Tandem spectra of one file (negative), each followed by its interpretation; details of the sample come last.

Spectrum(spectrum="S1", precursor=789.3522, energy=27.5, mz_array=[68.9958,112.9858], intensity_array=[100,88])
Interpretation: Unassigned.

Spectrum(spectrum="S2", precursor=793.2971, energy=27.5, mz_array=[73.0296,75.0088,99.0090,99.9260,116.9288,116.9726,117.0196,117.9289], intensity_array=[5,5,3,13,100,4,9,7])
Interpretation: Not annotated.

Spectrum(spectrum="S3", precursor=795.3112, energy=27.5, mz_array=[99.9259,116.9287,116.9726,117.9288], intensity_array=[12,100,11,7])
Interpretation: Unknown.

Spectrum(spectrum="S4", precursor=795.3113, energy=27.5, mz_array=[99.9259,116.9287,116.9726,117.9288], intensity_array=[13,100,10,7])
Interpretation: Not annotated.

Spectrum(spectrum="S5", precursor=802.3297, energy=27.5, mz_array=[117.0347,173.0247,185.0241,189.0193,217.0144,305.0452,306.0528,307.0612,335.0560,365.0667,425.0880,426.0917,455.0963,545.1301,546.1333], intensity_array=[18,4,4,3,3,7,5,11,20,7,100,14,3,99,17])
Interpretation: Unknown.

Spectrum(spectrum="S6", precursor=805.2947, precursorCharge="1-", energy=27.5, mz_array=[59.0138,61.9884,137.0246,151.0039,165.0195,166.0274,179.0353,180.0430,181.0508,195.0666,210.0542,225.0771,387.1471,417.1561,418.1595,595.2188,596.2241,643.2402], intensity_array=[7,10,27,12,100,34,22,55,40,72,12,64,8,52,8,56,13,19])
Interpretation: The ion is C39H49O18-.
Peak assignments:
- 59.0138 C2H3O2-
- 137.0246 C7H5O3-
- 165.0195 C8H5O4-
- 166.0274 C8H6O4-•
- 179.0353 C9H7O4-
- 180.0430 C9H8O4-•
- 181.0508 C9H9O4-
- 195.0666 C10H11O4-
- 210.0542 C10H10O5-•
- 225.0771 C11H13O5-
- 387.1471 C21H23O7-
- 417.1561 C22H25O8-
- 595.2188 C32H35O11-
- 643.2402 C33H39O13- (loss of C6H10O5)

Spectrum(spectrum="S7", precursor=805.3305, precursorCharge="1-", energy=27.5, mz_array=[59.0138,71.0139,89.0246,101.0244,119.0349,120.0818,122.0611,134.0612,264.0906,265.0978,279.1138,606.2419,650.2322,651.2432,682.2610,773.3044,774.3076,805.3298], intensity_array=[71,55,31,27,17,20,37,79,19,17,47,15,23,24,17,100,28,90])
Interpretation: The ion is C41H49N4O13-. Likely class: Tetrapyrroles and derivatives.
Peak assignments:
- 59.0138 C2H3O2-
- 71.0139 C3H3O2-
- 89.0246 C3H5O3-
- 101.0244 C4H5O3-
- 119.0349 C4H7O4-
- 120.0818 C8H10N-
- 122.0611 C7H8NO-
- 134.0612 C8H8NO-
- 264.0906 C16H12N2O2-•
- 279.1138 C17H15N2O2-
- 651.2432 C33H37N3O11-•
- 682.2610 C34H40N3O12- (loss of C7H9NO)
- 773.3044 C40H45N4O12- (loss of CH4O)
- 805.3298 precursor

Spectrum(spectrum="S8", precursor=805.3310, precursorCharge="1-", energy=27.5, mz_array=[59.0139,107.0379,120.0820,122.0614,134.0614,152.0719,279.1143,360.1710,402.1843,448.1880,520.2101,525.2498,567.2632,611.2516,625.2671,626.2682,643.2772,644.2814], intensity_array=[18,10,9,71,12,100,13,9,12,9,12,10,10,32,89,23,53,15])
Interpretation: C41H49N4O13-; most likely C41H50N4O13 as [M-H]-. No structure assigned.
Ranked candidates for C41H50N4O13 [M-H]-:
- C=CC1=C(C)C(Cc2[nH]c(C3c4[nH]c(Cc5[nH]c(C=O)c(C)c5CCOC5OC(CO)C(O)C(O)C5O)c(C)c4C(=O)C3C(=O)OC)c(CCC(=O)O)c2C)NC1=O, p=0.08
- C=CC1=C(C)C(Cc2[nH]c(C3c4[nH]c(Cc5[nH]c(C=O)c(C)c5CCO)c(C)c4C(=O)C3C(=O)OC)c(CCC(=O)OC3OC(CO)C(O)C(O)C3O)c2C)NC1=O (in silico), p=0.03
- something else, p=0.89
Peak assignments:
- 59.0139 C2H3O2-
- 107.0379 C6H5NO-•
- 120.0820 C8H10N-
- 122.0614 C7H8NO-
- 134.0614 C8H8NO-
- 152.0719 C8H10NO2-
- 279.1143 C17H15N2O2-
- 448.1880 C25H26N3O5-
- 520.2101 C28H30N3O7-
- 525.2498 C30H37O8-
- 567.2632 C33H35N4O5-

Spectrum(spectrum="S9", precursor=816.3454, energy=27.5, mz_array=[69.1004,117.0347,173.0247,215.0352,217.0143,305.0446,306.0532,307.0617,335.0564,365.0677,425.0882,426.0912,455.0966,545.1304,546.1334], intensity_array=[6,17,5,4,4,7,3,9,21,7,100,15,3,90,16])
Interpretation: No confident match or formula.

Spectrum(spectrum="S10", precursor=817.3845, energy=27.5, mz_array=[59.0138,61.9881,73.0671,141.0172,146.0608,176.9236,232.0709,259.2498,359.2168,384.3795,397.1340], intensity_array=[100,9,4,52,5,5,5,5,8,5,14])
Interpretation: Unknown.

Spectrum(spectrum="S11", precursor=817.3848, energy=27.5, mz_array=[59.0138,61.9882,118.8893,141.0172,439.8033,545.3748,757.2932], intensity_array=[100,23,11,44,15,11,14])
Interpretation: Unassigned.

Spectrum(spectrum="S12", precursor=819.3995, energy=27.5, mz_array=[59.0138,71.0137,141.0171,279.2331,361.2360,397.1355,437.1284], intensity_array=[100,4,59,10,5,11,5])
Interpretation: Not annotated.

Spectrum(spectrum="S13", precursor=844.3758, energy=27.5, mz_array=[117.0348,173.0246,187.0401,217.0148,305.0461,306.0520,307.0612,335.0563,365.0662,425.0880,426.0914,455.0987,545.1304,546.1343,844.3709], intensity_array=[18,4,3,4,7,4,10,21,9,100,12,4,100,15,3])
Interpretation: Unknown.

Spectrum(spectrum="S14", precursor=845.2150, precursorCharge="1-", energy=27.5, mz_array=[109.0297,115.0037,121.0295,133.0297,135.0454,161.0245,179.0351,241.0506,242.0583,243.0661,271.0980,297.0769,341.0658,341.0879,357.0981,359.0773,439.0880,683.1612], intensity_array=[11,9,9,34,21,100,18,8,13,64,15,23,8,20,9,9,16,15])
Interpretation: C39H41O21-; most likely C39H42O21 as [M-H]-. No structure assigned.
Peak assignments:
- 109.0297 C6H5O2-
- 115.0037 C4H3O4-
- 121.0295 C7H5O2-
- 133.0297 C8H5O2-
- 135.0454 C8H7O2-
- 161.0245 C9H5O3-
- 179.0351 C9H7O4-
- 241.0506 C14H9O4-
- 242.0583 C14H10O4-•
- 243.0661 C14H11O4-
- 271.0980 C16H15O4-
- 297.0769 C17H13O5-
- 341.0879 C15H17O9-
- 357.0981 C19H17O7-
- 359.0773 C18H15O8-
- 439.0880 C19H19O12-
- 683.1612 C33H31O16- (loss of C6H10O5)

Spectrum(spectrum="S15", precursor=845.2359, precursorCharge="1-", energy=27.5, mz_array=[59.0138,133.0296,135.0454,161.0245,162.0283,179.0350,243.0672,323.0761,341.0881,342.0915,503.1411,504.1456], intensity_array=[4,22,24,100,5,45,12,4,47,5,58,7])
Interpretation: The ion is C36H45O23-.
Peak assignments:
- 133.0296 C8H5O2-
- 135.0454 C8H7O2-
- 161.0245 C9H5O3-
- 179.0350 C9H7O4-
- 243.0672 C14H11O4-
- 341.0881 C15H17O9-
- 503.1411 C21H27O14-

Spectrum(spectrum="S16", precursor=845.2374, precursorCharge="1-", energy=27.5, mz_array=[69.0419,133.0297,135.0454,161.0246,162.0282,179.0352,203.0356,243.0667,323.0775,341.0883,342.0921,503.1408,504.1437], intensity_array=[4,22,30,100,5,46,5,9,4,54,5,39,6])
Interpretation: The ion is C36H45O23-.
Peak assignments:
- 133.0297 C8H5O2-
- 135.0454 C8H7O2-
- 161.0246 C9H5O3-
- 179.0352 C9H7O4-
- 203.0356 C11H7O4-
- 243.0667 C14H11O4-
- 341.0883 C15H17O9-
- 503.1408 C21H27O14-

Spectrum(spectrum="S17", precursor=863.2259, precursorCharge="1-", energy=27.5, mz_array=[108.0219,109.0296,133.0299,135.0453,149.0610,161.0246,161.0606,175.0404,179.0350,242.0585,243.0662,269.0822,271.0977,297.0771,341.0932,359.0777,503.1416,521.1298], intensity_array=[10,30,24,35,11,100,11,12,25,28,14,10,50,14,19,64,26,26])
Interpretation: The ion is C39H43O22-.
Peak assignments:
- 109.0296 C6H5O2-
- 133.0299 C8H5O2-
- 135.0453 C8H7O2-
- 149.0610 C9H9O2-
- 161.0246 C9H5O3-
- 161.0606 C10H9O2-
- 175.0404 C10H7O3-
- 179.0350 C9H7O4-
- 242.0585 C14H10O4-•
- 243.0662 C14H11O4-
- 269.0822 C16H13O4-
- 271.0977 C16H15O4-
- 297.0771 C17H13O5-
- 359.0777 C18H15O8-
- 503.1416 C21H27O14-
- 521.1298 C24H25O13-

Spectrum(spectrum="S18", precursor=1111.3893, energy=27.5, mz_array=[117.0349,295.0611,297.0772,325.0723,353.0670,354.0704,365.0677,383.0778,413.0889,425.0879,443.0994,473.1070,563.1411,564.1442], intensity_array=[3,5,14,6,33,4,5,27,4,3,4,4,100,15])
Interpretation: Unknown.

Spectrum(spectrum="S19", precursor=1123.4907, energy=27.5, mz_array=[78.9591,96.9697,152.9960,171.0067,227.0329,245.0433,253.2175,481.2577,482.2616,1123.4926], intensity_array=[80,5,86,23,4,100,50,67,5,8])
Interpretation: No annotation.
